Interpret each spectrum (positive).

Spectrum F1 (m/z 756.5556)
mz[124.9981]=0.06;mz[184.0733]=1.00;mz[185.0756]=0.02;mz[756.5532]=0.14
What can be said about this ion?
Fragments are those of a phosphatidylcholine. Mass fits PC 34:3, C42H78NO8P, as [M+H]+. RT 673 s.
Annotated peaks: m/z 184.0733 C5H15NO4P+ | m/z 756.5532 C42H79NO8P+ precursor

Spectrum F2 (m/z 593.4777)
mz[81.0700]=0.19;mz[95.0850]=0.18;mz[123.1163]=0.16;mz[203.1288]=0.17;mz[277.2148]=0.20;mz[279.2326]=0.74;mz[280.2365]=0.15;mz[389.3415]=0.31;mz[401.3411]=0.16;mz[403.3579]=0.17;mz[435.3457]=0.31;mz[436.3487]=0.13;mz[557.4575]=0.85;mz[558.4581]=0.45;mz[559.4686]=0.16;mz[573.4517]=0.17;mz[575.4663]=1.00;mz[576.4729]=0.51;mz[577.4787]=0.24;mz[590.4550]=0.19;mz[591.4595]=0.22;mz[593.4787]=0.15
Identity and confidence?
The ion is C36H65O6+. Confidence 0.95. RT 660 s.
Annotated peaks: m/z 81.0700 C6H9+ | m/z 95.0850 C7H11+ | m/z 123.1163 C9H15+ | m/z 277.2148 C18H29O2+ | m/z 279.2326 C18H31O2+ | m/z 389.3415 C26H45O2+ | m/z 401.3411 C27H45O2+ | m/z 403.3579 C27H47O2+ | m/z 435.3457 C27H47O4+ | m/z 557.4575 C36H61O4+ loss of 2 H2O | m/z 575.4663 C36H63O5+ loss of H2O | m/z 576.4729 C36H64O5+• | m/z 593.4787 C36H65O6+ precursor

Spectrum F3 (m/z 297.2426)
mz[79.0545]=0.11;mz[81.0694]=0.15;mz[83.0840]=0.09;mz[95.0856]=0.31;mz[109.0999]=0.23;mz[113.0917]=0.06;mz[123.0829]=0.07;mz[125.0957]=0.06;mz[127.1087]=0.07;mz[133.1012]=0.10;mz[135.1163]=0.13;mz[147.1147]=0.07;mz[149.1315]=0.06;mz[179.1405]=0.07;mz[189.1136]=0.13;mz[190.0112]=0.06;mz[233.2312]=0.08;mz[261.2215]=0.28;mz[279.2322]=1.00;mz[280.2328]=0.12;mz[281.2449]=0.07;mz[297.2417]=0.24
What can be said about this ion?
The ion is C18H33O3+. Confidence 1.00. RT 696 s.
Annotated peaks: m/z 79.0545 C6H7+ | m/z 81.0694 C6H9+ | m/z 95.0856 C7H11+ | m/z 125.0957 C8H13O+ | m/z 133.1012 C10H13+ | m/z 135.1163 C10H15+ | m/z 149.1315 C11H17+ | m/z 261.2215 C18H29O+ loss of 2 H2O | m/z 279.2322 C18H31O2+ loss of H2O | m/z 297.2417 C18H33O3+ precursor

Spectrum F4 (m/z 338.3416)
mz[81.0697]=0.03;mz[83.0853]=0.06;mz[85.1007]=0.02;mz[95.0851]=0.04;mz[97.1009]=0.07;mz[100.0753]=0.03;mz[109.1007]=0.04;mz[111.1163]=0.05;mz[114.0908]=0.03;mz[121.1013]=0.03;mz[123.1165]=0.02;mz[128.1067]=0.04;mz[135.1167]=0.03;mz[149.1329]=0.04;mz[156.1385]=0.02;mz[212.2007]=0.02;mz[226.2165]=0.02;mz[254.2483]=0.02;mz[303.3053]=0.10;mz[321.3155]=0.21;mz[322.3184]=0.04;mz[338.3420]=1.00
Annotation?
C22H43NO, seen as [M+H]+: FA 22:1 amide. Double-bond position and branching are not determined. Compound class: fatty acid amide. RT 702 s.
Annotated peaks: m/z 81.0697 C6H9+ | m/z 83.0853 C6H11+ | m/z 85.1007 C6H13+ | m/z 95.0851 C7H11+ | m/z 97.1009 C7H13+ | m/z 100.0753 C5H10NO+ | m/z 109.1007 C8H13+ | m/z 111.1163 C8H15+ | m/z 114.0908 C6H12NO+ | m/z 121.1013 C9H13+ | m/z 123.1165 C9H15+ | m/z 128.1067 C7H14NO+ | m/z 135.1167 C10H15+ | m/z 149.1329 C11H17+ | m/z 156.1385 C9H18NO+ | m/z 212.2007 C13H26NO+ | m/z 226.2165 C14H28NO+ | m/z 254.2483 C16H32NO+ loss of C6H12 | m/z 303.3053 C22H39+ loss of H2O + NH3 | m/z 321.3155 C22H41O+ loss of NH3 | m/z 338.3420 C22H44NO+ precursor

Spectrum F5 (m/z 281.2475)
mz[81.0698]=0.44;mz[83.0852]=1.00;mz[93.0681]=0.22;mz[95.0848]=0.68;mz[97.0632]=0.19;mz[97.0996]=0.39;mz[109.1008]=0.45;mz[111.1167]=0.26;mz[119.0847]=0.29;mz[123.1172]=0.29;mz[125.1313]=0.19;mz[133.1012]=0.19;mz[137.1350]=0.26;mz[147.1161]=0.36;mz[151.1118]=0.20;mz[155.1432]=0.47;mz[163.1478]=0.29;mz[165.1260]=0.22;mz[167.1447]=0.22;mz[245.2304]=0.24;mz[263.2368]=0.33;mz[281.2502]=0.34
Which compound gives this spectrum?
The ion is C18H33O2+. Class: Fatty Acyls. May be an in-source fragment. Confidence 1.00. RT 709 s.
Annotated peaks: m/z 81.0698 C6H9+ | m/z 83.0852 C6H11+ | m/z 95.0848 C7H11+ | m/z 109.1008 C8H13+ | m/z 111.1167 C8H15+ | m/z 119.0847 C9H11+ | m/z 123.1172 C9H15+ | m/z 133.1012 C10H13+ | m/z 147.1161 C11H15+ | m/z 151.1118 C10H15O+ | m/z 155.1432 C10H19O+ | m/z 163.1478 C12H19+ | m/z 263.2368 C18H31O+ loss of H2O | m/z 281.2502 C18H33O2+ precursor

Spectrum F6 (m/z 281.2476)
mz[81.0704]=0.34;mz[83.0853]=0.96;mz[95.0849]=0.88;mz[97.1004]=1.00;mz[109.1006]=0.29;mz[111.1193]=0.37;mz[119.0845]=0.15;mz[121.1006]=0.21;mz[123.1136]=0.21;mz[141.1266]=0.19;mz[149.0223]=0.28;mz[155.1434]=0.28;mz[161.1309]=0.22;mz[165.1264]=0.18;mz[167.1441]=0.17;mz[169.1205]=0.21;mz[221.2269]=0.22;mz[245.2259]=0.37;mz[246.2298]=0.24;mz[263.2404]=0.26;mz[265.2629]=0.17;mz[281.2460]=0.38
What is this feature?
The ion is C18H33O2+. Confidence 1.00. RT 706 s.
Annotated peaks: m/z 81.0704 C6H9+ | m/z 83.0853 C6H11+ | m/z 95.0849 C7H11+ | m/z 97.1004 C7H13+ | m/z 109.1006 C8H13+ | m/z 119.0845 C9H11+ | m/z 121.1006 C9H13+ | m/z 141.1266 C9H17O+ | m/z 155.1434 C10H19O+ | m/z 165.1264 C11H17O+ | m/z 221.2269 C16H29+ loss of C2H4O2 | m/z 245.2259 C18H29+ loss of 2 H2O

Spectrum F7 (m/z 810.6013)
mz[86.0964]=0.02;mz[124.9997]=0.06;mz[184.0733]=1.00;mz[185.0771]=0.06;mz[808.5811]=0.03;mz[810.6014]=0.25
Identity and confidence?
Lipid: PC 38:4 (C46H84NO8P, [M+H]+). RT 688 s.
Annotated peaks: m/z 124.9997 C2H6O4P+ | m/z 184.0733 C5H15NO4P+ | m/z 810.6014 C46H85NO8P+ precursor

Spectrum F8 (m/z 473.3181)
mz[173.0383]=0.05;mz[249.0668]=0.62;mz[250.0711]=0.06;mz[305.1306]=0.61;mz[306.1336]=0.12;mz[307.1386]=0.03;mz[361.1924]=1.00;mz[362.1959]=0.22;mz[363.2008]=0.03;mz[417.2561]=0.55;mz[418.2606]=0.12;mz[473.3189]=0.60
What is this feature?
Ion C29H46O3P+, likely [M+H]+ of C29H45O3P; structure open. Confidence 0.94. RT 710 s.
Annotated peaks: m/z 249.0668 C13H14O3P+ | m/z 305.1306 C17H22O3P+ | m/z 361.1924 C21H30O3P+ | m/z 417.2561 C25H38O3P+ loss of C4H8 | m/z 473.3189 C29H46O3P+ precursor
Chance of each structure for C29H45O3P [M+H]+: CC(C)(C)c1ccc(OP(C)(=O)Oc2ccc(C(C)(C)C)cc2C(C)(C)C)c(C(C)(C)C)c1: 25% | bis(2,4-ditert-butylphenyl) methyl phosphite, COP(Oc1ccc(C(C)(C)C)cc1C(C)(C)C)Oc1ccc(C(C)(C)C)cc1C(C)(C)C: 14% | Cc1cc(C(C)(C)C)c(OP(O)Oc2ccc(C(C)(C)C)cc2C(C)(C)C)c(C(C)(C)C)c1: 11% | none of these: 50%

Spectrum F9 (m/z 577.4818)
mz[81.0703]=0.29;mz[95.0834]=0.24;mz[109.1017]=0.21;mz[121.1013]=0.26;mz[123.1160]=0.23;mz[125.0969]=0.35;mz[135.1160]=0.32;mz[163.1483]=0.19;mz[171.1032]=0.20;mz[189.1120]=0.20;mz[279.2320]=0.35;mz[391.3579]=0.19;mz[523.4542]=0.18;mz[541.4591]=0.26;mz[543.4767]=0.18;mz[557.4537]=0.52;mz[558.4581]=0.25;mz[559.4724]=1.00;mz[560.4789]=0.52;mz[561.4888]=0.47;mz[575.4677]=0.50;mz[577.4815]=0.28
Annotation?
Best ion formula, uncertain: C36H65O5+. Confidence 0.78. RT 722 s.
Annotated peaks: m/z 81.0703 C6H9+ | m/z 109.1017 C8H13+ | m/z 121.1013 C9H13+ | m/z 123.1160 C9H15+ | m/z 125.0969 C8H13O+ | m/z 135.1160 C10H15+ | m/z 163.1483 C12H19+ | m/z 189.1120 C9H17O4+ | m/z 279.2320 C18H31O2+ | m/z 391.3579 C26H47O2+ | m/z 541.4591 C36H61O3+ loss of 2 H2O | m/z 559.4724 C36H63O4+ loss of H2O | m/z 560.4789 C36H64O4+• | m/z 577.4815 C36H65O5+ precursor

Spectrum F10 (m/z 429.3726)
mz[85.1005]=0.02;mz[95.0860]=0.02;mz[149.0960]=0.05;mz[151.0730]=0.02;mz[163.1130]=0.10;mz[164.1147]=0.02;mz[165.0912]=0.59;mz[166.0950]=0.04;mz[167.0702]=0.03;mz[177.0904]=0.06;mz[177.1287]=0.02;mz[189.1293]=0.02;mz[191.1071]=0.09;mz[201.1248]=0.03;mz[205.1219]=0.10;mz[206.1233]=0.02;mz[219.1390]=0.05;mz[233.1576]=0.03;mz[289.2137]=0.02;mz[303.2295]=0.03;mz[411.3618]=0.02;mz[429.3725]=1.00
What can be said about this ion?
The ion is C29H49O2+. Class: Prenol lipids. Confidence 0.99. RT 776 s.
Annotated peaks: m/z 85.1005 C6H13+ | m/z 149.0960 C10H13O+ | m/z 165.0912 C10H13O2+ | m/z 177.0904 C11H13O2+ | m/z 191.1071 C12H15O2+ | m/z 205.1219 C13H17O2+ | m/z 429.3725 C29H49O2+ precursor
Chance of each structure: Cc1c(C)c2c(c(C)c1O)C=CC(C)(CCCC(C)CCCC(C)CCCC(C)C)O2 as [M+H]+: 12% | Tocopherylquinone, CC1=C(C)C(=O)C(CCC(C)(O)CCCC(C)CCCC(C)CCCC(C)C)=C(C)C1=O as [M+H-H2O]+: 9% | Cc1c(C)c2c(c(C)c1O)CCC(C)(CCCC(C)CCCC(C)CCCC(C)(C)O)O2 as [M+H-H2O]+: 4% | 13-hydroxy-alpha-tocopherol, Cc1c(C)c2c(c(C)c1O)CCC(C)(CCCC(C)CCCC(C)CCCC(C)CO)O2 as [M+H-H2O]+: 3% | none of these: 72%

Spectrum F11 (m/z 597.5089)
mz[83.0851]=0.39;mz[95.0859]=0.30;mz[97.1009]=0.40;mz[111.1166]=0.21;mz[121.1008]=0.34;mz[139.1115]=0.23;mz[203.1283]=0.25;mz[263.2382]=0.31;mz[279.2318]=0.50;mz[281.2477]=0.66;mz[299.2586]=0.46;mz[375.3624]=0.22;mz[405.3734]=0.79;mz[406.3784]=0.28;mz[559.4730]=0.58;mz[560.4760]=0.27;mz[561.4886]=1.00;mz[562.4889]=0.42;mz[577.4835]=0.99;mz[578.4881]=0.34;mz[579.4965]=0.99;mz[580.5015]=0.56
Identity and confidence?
Best ion formula, uncertain: C36H69O6+. Confidence 0.76. RT 705 s.
Annotated peaks: m/z 83.0851 C6H11+ | m/z 95.0859 C7H11+ | m/z 97.1009 C7H13+ | m/z 111.1166 C8H15+ | m/z 121.1008 C9H13+ | m/z 139.1115 C9H15O+ | m/z 203.1283 C10H19O4+ | m/z 279.2318 C18H31O2+ | m/z 281.2477 C18H33O2+ | m/z 299.2586 C18H35O3+ | m/z 375.3624 C26H47O+ | m/z 405.3734 C27H49O2+ | m/z 561.4886 C36H65O4+ loss of 2 H2O | m/z 579.4965 C36H67O5+ loss of H2O

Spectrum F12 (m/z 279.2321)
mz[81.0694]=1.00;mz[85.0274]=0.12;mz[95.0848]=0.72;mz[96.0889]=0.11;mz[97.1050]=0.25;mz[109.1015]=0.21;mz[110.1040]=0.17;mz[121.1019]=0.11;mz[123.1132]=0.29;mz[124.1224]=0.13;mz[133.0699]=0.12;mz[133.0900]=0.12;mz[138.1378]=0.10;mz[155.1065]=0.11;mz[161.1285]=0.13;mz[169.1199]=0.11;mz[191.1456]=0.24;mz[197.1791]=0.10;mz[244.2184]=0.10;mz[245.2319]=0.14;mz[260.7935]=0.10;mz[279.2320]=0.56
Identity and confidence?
The ion is C18H31O2+. Confidence 1.00. RT 759 s.
Annotated peaks: m/z 81.0694 C6H9+ | m/z 85.0274 C4H5O2+ | m/z 95.0848 C7H11+ | m/z 109.1015 C8H13+ | m/z 121.1019 C9H13+ | m/z 155.1065 C9H15O2+ | m/z 244.2184 C18H28+• | m/z 279.2320 C18H31O2+ precursor

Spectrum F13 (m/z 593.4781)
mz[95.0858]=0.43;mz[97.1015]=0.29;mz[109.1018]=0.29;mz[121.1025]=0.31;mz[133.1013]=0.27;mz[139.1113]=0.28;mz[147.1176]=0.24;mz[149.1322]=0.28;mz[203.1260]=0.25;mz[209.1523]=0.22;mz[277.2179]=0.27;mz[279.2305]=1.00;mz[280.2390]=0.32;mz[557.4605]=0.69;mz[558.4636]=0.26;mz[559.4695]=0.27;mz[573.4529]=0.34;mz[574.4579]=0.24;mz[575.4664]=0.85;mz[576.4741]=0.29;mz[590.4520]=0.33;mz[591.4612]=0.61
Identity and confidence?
The ion is C36H65O6+. Confidence 0.96. RT 651 s.
Annotated peaks: m/z 95.0858 C7H11+ | m/z 97.1015 C7H13+ | m/z 109.1018 C8H13+ | m/z 133.1013 C10H13+ | m/z 139.1113 C9H15O+ | m/z 147.1176 C11H15+ | m/z 149.1322 C11H17+ | m/z 279.2305 C18H31O2+ | m/z 574.4579 C36H62O5+• | m/z 575.4664 C36H63O5+ loss of H2O | m/z 576.4741 C36H64O5+•

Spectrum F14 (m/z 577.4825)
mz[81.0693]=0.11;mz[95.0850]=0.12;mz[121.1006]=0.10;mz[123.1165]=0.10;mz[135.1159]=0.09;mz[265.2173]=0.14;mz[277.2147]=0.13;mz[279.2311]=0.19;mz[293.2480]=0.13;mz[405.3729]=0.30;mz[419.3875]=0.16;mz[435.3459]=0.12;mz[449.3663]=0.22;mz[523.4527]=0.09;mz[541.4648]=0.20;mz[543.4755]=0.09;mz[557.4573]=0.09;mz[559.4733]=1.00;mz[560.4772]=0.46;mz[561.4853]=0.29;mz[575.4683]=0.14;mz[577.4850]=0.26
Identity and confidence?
Best ion formula, uncertain: C36H65O5+. Confidence 0.59. RT 731 s.
Annotated peaks: m/z 81.0693 C6H9+ | m/z 95.0850 C7H11+ | m/z 121.1006 C9H13+ | m/z 123.1165 C9H15+ | m/z 135.1159 C10H15+ | m/z 279.2311 C18H31O2+ | m/z 293.2480 C19H33O2+ | m/z 405.3729 C27H49O2+ | m/z 419.3875 C28H51O2+ | m/z 435.3459 C27H47O4+ | m/z 559.4733 C36H63O4+ loss of H2O | m/z 577.4850 C36H65O5+ precursor

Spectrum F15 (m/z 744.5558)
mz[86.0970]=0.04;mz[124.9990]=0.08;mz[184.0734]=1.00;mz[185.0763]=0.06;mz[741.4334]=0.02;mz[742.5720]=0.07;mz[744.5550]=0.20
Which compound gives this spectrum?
The ion is C41H79NO8P+. Class: Glycerophospholipids. Confidence 1.00. RT 655 s.
Annotated peaks: m/z 86.0970 C5H12N+ | m/z 124.9990 C2H6O4P+ | m/z 184.0734 C5H15NO4P+ | m/z 744.5550 C41H79NO8P+ precursor

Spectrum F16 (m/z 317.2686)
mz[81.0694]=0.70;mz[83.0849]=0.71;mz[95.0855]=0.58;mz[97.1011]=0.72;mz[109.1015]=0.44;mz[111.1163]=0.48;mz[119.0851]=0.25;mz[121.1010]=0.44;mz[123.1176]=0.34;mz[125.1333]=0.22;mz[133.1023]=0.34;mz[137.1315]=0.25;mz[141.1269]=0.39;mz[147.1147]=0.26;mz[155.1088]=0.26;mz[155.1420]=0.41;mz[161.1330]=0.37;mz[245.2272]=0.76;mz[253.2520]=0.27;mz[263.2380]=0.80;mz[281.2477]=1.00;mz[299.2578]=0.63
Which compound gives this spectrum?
The ion is C18H37O4+. Class: Fatty Acyls. Confidence 1.00. RT 712 s.
Annotated peaks: m/z 81.0694 C6H9+ | m/z 83.0849 C6H11+ | m/z 95.0855 C7H11+ | m/z 97.1011 C7H13+ | m/z 109.1015 C8H13+ | m/z 111.1163 C8H15+ | m/z 119.0851 C9H11+ | m/z 121.1010 C9H13+ | m/z 123.1176 C9H15+ | m/z 125.1333 C9H17+ | m/z 137.1315 C10H17+ | m/z 141.1269 C9H17O+ | m/z 155.1420 C10H19O+ | m/z 161.1330 C12H17+ | m/z 253.2520 C17H33O+ loss of CH2O2 + H2O | m/z 281.2477 C18H33O2+ loss of 2 H2O | m/z 299.2578 C18H35O3+ loss of H2O

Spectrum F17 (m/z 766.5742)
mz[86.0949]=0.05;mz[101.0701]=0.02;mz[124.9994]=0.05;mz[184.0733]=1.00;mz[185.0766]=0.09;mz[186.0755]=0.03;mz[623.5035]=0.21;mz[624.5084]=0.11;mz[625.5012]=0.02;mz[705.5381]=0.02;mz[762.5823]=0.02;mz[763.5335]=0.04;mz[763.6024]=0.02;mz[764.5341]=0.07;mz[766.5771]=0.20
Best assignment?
Level 3: PC O-36:5 | C44H80NO7P | [M+H]+. RT 779 s.
Annotated peaks: m/z 124.9994 C2H6O4P+ | m/z 184.0733 C5H15NO4P+ | m/z 623.5035 C41H67O4+ | m/z 766.5771 C44H81NO7P+ precursor

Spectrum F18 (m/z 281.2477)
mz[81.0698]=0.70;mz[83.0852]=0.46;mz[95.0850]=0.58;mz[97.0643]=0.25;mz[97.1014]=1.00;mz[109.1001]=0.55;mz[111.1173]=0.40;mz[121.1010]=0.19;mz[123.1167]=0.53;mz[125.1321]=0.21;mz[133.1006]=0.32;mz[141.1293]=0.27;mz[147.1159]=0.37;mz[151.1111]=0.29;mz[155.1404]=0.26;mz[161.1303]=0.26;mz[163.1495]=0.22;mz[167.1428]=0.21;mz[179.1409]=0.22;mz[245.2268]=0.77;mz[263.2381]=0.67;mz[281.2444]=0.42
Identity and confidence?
The ion is C18H33O2+. Class: Fatty Acyls. May be an in-source fragment. Confidence 1.00. RT 711 s.
Annotated peaks: m/z 81.0698 C6H9+ | m/z 83.0852 C6H11+ | m/z 95.0850 C7H11+ | m/z 97.0643 C6H9O+ | m/z 97.1014 C7H13+ | m/z 109.1001 C8H13+ | m/z 111.1173 C8H15+ | m/z 121.1010 C9H13+ | m/z 123.1167 C9H15+ | m/z 125.1321 C9H17+ | m/z 133.1006 C10H13+ | m/z 147.1159 C11H15+ | m/z 151.1111 C10H15O+ | m/z 167.1428 C11H19O+ | m/z 245.2268 C18H29+ loss of 2 H2O | m/z 281.2444 C18H33O2+ precursor

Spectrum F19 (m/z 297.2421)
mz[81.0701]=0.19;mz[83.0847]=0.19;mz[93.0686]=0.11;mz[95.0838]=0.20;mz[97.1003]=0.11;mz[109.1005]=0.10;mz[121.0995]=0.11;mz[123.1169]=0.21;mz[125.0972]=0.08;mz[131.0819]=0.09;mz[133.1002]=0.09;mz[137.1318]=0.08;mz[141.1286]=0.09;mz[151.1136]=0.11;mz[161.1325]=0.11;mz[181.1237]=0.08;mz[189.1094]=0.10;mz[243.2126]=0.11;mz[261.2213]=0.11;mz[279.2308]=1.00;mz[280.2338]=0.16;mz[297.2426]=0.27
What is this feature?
The ion is C18H33O3+. Confidence 1.00. RT 695 s.
Annotated peaks: m/z 81.0701 C6H9+ | m/z 83.0847 C6H11+ | m/z 97.1003 C7H13+ | m/z 109.1005 C8H13+ | m/z 123.1169 C9H15+ | m/z 133.1002 C10H13+ | m/z 137.1318 C10H17+ | m/z 161.1325 C12H17+ | m/z 261.2213 C18H29O+ loss of 2 H2O | m/z 279.2308 C18H31O2+ loss of H2O | m/z 297.2426 C18H33O3+ precursor

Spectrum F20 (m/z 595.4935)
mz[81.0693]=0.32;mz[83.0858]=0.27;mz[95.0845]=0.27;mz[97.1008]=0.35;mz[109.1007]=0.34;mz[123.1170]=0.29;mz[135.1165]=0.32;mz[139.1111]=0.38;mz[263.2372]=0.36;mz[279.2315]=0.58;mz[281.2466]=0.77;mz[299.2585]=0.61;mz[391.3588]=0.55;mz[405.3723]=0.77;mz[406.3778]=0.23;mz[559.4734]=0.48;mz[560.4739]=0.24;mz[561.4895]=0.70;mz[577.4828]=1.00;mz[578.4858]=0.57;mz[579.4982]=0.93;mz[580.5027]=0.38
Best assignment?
The ion is C36H67O6+. Confidence 0.91. RT 710 s.
Annotated peaks: m/z 81.0693 C6H9+ | m/z 83.0858 C6H11+ | m/z 95.0845 C7H11+ | m/z 97.1008 C7H13+ | m/z 109.1007 C8H13+ | m/z 123.1170 C9H15+ | m/z 135.1165 C10H15+ | m/z 139.1111 C9H15O+ | m/z 263.2372 C18H31O+ | m/z 279.2315 C18H31O2+ | m/z 281.2466 C18H33O2+ | m/z 299.2585 C18H35O3+ | m/z 405.3723 C27H49O2+ | m/z 559.4734 C36H63O4+ loss of 2 H2O | m/z 577.4828 C36H65O5+ loss of H2O

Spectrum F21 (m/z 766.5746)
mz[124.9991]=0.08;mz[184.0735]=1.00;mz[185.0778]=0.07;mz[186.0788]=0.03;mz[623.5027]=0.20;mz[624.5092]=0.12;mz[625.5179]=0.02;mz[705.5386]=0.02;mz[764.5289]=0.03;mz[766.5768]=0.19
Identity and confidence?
Lipid: PC O-36:5 (C44H80NO7P, [M+H]+). RT 772 s.
Annotated peaks: m/z 124.9991 C2H6O4P+ | m/z 184.0735 C5H15NO4P+ | m/z 624.5092 C37H71NO4P+ | m/z 766.5768 C44H81NO7P+ precursor

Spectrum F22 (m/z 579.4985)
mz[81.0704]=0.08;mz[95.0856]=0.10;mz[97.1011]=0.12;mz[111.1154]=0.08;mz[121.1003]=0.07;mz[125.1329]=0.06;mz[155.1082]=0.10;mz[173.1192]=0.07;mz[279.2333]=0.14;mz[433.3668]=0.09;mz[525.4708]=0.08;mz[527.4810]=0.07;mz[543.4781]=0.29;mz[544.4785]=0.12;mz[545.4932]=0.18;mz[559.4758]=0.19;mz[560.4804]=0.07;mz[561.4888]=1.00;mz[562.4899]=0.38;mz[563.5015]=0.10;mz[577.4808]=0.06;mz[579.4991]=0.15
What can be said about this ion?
The ion is C36H67O5+. Confidence 0.94. RT 764 s.
Annotated peaks: m/z 81.0704 C6H9+ | m/z 95.0856 C7H11+ | m/z 97.1011 C7H13+ | m/z 121.1003 C9H13+ | m/z 125.1329 C9H17+ | m/z 433.3668 C28H49O3+ | m/z 543.4781 C36H63O3+ loss of 2 H2O | m/z 561.4888 C36H65O4+ loss of H2O | m/z 579.4991 C36H67O5+ precursor

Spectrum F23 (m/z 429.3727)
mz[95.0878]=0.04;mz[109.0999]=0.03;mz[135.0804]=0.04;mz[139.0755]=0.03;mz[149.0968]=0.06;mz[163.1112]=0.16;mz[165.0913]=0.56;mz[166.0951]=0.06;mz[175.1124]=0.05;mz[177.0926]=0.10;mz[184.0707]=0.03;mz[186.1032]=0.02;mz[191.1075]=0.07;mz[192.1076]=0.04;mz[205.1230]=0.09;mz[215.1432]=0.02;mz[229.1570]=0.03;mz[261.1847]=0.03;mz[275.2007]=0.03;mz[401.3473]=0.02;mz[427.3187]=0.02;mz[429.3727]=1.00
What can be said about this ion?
The ion is C29H49O2+. Class: Prenol lipids. Confidence 0.98. RT 770 s.
Annotated peaks: m/z 135.0804 C9H11O+ | m/z 139.0755 C8H11O2+ | m/z 149.0968 C10H13O+ | m/z 163.1112 C11H15O+ | m/z 165.0913 C10H13O2+ | m/z 175.1124 C12H15O+ | m/z 205.1230 C13H17O2+ | m/z 215.1432 C15H19O+ | m/z 261.1847 C17H25O2+ | m/z 275.2007 C18H27O2+ | m/z 429.3727 C29H49O2+ precursor
Chance of each structure for C29H48O2 [M+H]+: Cc1c(C)c2c(c(C)c1O)CCC(C)(C=CCC(C)CCCC(C)CCCC(C)C)O2: 26% | none of these: 74%

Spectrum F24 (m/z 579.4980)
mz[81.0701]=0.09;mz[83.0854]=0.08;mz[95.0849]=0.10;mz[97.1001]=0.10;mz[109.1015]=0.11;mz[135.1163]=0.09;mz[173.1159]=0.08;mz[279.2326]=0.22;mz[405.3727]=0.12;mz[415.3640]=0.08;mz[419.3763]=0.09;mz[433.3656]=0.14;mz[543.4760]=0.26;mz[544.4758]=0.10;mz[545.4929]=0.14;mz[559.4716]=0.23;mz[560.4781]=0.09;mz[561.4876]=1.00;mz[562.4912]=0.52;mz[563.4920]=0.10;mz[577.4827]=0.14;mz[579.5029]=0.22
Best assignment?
The ion is C36H67O5+. Confidence 0.96. RT 763 s.
Annotated peaks: m/z 81.0701 C6H9+ | m/z 83.0854 C6H11+ | m/z 95.0849 C7H11+ | m/z 97.1001 C7H13+ | m/z 109.1015 C8H13+ | m/z 135.1163 C10H15+ | m/z 279.2326 C18H31O2+ | m/z 405.3727 C27H49O2+ | m/z 433.3656 C28H49O3+ | m/z 543.4760 C36H63O3+ loss of 2 H2O | m/z 561.4876 C36H65O4+ loss of H2O | m/z 579.5029 C36H67O5+ precursor

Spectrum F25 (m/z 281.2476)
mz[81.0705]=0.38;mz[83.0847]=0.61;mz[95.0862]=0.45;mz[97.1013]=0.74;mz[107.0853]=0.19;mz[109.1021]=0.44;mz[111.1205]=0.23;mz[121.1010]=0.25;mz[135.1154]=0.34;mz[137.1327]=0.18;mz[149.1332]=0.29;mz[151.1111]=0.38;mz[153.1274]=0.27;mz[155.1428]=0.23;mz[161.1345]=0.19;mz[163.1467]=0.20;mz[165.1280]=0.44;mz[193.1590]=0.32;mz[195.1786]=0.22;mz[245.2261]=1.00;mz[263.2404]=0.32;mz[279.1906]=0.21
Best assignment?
The ion is C18H33O2+. Confidence 1.00. RT 655 s.
Annotated peaks: m/z 81.0705 C6H9+ | m/z 83.0847 C6H11+ | m/z 95.0862 C7H11+ | m/z 97.1013 C7H13+ | m/z 107.0853 C8H11+ | m/z 121.1010 C9H13+ | m/z 137.1327 C10H17+ | m/z 149.1332 C11H17+ | m/z 151.1111 C10H15O+ | m/z 153.1274 C10H17O+ | m/z 155.1428 C10H19O+ | m/z 165.1280 C11H17O+ | m/z 193.1590 C13H21O+ loss of C5H12O | m/z 245.2261 C18H29+ loss of 2 H2O

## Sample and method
Organism or sample type: Homo sapiens
MS platform: maXis 4G
Preparation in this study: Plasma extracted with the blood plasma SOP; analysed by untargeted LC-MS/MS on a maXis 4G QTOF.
Clinical group: healthy
Material: blood plasma
Study: Nobel twin study blood plasma
Tags: blood, serum, twins, NAFLD, Cirrhosis
